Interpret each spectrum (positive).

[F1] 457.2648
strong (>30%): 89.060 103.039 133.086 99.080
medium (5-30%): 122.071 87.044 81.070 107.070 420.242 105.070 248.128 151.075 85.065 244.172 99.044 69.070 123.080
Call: Main product ions: 133.086 C6H13O3+, 103.039 C4H7O3+, 99.080 C6H11O+, 89.060 C4H9O2+, 87.044 C4H7O2+, 81.070 C6H9+. C20H41O11+; most likely C20H40O11 as [M+H]+. No structure assigned. Eluted at 7.8 min.

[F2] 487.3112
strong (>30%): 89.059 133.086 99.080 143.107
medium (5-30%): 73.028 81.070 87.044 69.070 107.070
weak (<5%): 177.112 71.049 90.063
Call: The ion is C22H47O11+. Eluted at 7.8 min.

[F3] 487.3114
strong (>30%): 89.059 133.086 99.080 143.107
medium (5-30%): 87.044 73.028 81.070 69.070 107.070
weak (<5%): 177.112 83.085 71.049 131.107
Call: Fragment formulas: 143.107 C8H15O2+, 133.086 C6H13O3+, 99.080 C6H11O+, 89.059 C4H9O2+. The ion is C22H47O11+. Eluted at 7.8 min.

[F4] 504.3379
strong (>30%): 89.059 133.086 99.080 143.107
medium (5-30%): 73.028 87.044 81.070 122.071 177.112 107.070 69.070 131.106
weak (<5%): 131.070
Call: C22H50NO11+; most likely C22H46O11 as [M+NH4]+. No structure assigned. Eluted at 7.8 min.

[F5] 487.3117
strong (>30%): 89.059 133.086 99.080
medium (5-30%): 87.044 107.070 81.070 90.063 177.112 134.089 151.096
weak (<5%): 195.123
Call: The ion is C22H47O11+. Eluted at 8.0 min.

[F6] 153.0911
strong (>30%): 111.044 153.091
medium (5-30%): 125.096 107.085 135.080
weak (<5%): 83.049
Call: Fragments: 125.096 C8H13O+, 111.044 C6H7O2+. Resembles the [M+H]+ spectrum of 2-Methyl-5-(prop-1-en-2-yl)cyclohex-3-enone (C=C(C)C1C=CC(C)C(=O)C1, m/z 151.1117); the precursor differs by +O -CH2. So [M+H]+ of C9H12O2. Eluted at 8.0 min.

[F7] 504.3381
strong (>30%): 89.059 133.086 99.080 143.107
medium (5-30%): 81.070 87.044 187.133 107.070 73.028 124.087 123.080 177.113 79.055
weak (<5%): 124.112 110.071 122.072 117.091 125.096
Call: C22H50NO11+; most likely C22H46O11 as [M+NH4]+. No structure assigned. Eluted at 8.0 min.

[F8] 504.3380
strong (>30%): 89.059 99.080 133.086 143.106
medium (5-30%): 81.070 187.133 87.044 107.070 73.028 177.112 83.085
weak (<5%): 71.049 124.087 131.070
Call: Main product ions: 143.106 C8H15O2+, 133.086 C6H13O3+, 99.080 C6H11O+, 89.059 C4H9O2+. C22H50NO11+; most likely C22H46O11 as [M+NH4]+. No structure assigned. Likely class: Organooxygen compounds. Eluted at 8.0 min.

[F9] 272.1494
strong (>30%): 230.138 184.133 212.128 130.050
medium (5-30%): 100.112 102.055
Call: The ion is C13H22NO5+. Eluted at 8.1 min.

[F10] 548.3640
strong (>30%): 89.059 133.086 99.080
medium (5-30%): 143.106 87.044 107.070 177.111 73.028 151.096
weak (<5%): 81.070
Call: C24H54NO12+; most likely C24H50O12 as [M+NH4]+. No structure assigned. Likely class: Organooxygen compounds. Eluted at 8.3 min.

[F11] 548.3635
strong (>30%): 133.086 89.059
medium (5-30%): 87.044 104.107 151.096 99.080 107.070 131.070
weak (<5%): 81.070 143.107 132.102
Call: Assigned ions: 151.096 C6H15O4+, 133.086 C6H13O3+, 89.059 C4H9O2+, 87.044 C4H7O2+. C24H54NO12+; most likely C24H50O12 as [M+NH4]+. No structure assigned. Eluted at 8.5 min.
Ranked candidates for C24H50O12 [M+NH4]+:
- CCC(COCCOCCOCCO)(COCCOCCOCCO)COCCOCCOCCO (0.11)
- CCC(O)COCCOCCOCCOCCOCCOCCOCCOCCOCCOCCO (0.05)
- OCCOCCOCCOCCOCCOCCCCC(O)COCCOCCOCCOCCO (in silico) (0.04)
- OCCOCCOCCOCCOCCOCCCCOCCOCCOCCOCCOCCO (in silico) (0.03)
- none of these (0.77)

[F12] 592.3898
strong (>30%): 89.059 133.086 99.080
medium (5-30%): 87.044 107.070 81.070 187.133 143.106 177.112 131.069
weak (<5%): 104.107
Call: C26H58NO13+; most likely C26H54O13 as [M+NH4]+. No structure assigned. Eluted at 8.5 min.

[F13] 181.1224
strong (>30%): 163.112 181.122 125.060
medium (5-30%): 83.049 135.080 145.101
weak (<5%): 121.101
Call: The ion is C11H17O2+. Eluted at 8.6 min.

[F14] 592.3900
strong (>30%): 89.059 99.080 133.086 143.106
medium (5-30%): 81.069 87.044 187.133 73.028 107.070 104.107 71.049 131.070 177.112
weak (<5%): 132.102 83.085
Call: Main product ions: 143.106 C8H15O2+, 133.086 C6H13O3+, 99.080 C6H11O+, 89.059 C4H9O2+, 87.044 C4H7O2+, 81.069 C6H9+. C26H58NO13+; most likely C26H54O13 as [M+NH4]+. No structure assigned. Eluted at 8.6 min.

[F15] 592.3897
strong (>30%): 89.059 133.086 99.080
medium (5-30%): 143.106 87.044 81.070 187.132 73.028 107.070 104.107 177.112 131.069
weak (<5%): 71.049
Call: Main product ions: 133.086 C6H13O3+, 99.080 C6H11O+, 89.059 C4H9O2+. C26H58NO13+; most likely C26H54O13 as [M+NH4]+. No structure assigned. Eluted at 8.7 min.

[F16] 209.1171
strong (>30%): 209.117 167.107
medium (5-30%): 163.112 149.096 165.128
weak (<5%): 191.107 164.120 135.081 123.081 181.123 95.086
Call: Fragments: 167.107 C10H15O2+, 163.112 C11H15O+, 149.096 C10H13O+. The ion is C12H17O3+. Eluted at 8.7 min.

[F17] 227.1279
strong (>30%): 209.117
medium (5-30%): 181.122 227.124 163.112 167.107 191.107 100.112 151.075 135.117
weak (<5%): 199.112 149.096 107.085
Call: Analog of Loliolide (CC1(C)CC(O)CC2(C)OC(=O)C=C12); mass difference +30.0106, +CH2O. Likely C12H18O4, observed as [M+H]+. Treat the relationship as a lead only. Eluted at 8.7 min.

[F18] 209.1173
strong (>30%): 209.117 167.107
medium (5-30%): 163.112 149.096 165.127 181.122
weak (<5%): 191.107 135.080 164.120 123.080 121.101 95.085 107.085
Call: The ion is C12H17O3+. Eluted at 8.8 min.

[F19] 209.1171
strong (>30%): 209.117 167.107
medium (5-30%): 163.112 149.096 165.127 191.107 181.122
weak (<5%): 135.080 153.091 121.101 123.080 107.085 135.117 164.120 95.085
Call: The ion is C12H17O3+. Eluted at 8.8 min.

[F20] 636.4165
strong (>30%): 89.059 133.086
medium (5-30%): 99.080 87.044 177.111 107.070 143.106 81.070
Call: C28H62NO14+; most likely C28H58O14 as [M+NH4]+. No structure assigned. Eluted at 8.9 min.

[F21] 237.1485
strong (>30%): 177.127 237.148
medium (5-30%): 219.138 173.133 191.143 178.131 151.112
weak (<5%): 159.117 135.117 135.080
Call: Main product ions: 219.138 C14H19O2+, 177.127 C12H17O+, 173.133 C13H17+. The ion is C14H21O3+. Eluted at 8.9 min.

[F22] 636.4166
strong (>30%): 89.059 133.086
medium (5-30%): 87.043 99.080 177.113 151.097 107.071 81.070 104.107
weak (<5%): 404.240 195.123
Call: C28H62NO14+; most likely C28H58O14 as [M+NH4]+. No structure assigned. Eluted at 9.0 min.

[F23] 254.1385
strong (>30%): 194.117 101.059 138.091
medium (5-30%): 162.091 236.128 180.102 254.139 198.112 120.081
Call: Peaks explained: 194.117 C11H16NO2+, 138.091 C8H12NO+, 101.059 C5H9O2+. C13H20NO4+; most likely C13H19NO4 as [M+H]+. No structure assigned. Eluted at 9.2 min.

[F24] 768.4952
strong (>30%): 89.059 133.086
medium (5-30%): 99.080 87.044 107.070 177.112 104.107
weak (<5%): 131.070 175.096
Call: C34H74NO17+; most likely C34H70O17 as [M+NH4]+. No structure assigned. Eluted at 9.6 min.
Ranked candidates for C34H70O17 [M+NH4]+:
- CCC(CO)(COCCOCCOCCOCCOCCOCCOCCO)COCCOCCOCCOCCOCCOCCOCCO (in silico) (0.07)
- CCC(COCCOCCOCCOCCO)(COCCOCCOCCOCCOCCO)COCCOCCOCCOCCOCCO (in silico) (0.04)
- none of these (0.89)

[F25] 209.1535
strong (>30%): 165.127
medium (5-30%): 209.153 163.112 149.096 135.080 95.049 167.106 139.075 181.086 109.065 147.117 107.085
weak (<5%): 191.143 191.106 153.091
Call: The ion is C13H21O2+. Eluted at 9.6 min.

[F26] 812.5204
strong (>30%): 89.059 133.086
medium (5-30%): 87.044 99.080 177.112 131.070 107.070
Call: C36H78NO18+; most likely C36H74O18 as [M+NH4]+. No structure assigned. Likely class: Organooxygen compounds. Eluted at 9.8 min.
Ranked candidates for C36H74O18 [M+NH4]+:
- CCC(COCCOCCOCCOCCOCCO)(COCCOCCOCCOCCOCCO)COCCOCCOCCOCCOCCO (0.30)
- CCC(COCCOCCOCCOCCO)(COCCOCCOCCOCCO)COCCOCCOCCOCCOCCOCCOCCO (in silico) (0.05)
- CCC(CO)(COCCOCCOCCOCCOCCOCCOCCO)COCCOCCOCCOCCOCCOCCOCCOCCO (in silico) (0.04)
- none of these (0.61)

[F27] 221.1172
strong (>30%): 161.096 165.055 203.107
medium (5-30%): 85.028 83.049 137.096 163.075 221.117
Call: The ion is C13H17O3+. Eluted at 9.8 min.

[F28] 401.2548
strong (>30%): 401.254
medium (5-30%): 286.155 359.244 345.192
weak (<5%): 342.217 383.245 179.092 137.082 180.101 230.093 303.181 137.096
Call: Assigned ions: 359.244 C20H31N4O2+, 345.192 C18H25N4O3+, 286.155 C16H20N3O2+. C22H33N4O3+; most likely C22H32N4O3 as [M+H]+. No structure assigned. Eluted at 9.8 min.

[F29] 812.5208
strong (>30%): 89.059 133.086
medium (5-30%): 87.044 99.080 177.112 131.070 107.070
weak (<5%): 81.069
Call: Fragments: 133.086 C6H13O3+, 99.080 C6H11O+, 89.059 C4H9O2+, 87.044 C4H7O2+. C36H78NO18+; most likely C36H74O18 as [M+NH4]+. No structure assigned. Eluted at 9.9 min.
Ranked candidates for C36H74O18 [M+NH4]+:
- CCC(COCCOCCOCCOCCOCCO)(COCCOCCOCCOCCOCCO)COCCOCCOCCOCCOCCO (0.30)
- CCC(COCCOCCOCCOCCO)(COCCOCCOCCOCCO)COCCOCCOCCOCCOCCOCCOCCO (in silico) (0.05)
- CCC(CO)(COCCOCCOCCOCCOCCOCCOCCO)COCCOCCOCCOCCOCCOCCOCCOCCO (in silico) (0.04)
- none of these (0.61)

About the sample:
Sample origin: Ostreopsis
Acquired on: LTQ Orbitrap Elite
Study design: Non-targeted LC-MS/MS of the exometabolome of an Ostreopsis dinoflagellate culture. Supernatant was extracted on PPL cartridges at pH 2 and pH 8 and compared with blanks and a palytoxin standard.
Sample metadata: extract: PPL solid phase extraction at pH 8; material: culture supernatant
Project: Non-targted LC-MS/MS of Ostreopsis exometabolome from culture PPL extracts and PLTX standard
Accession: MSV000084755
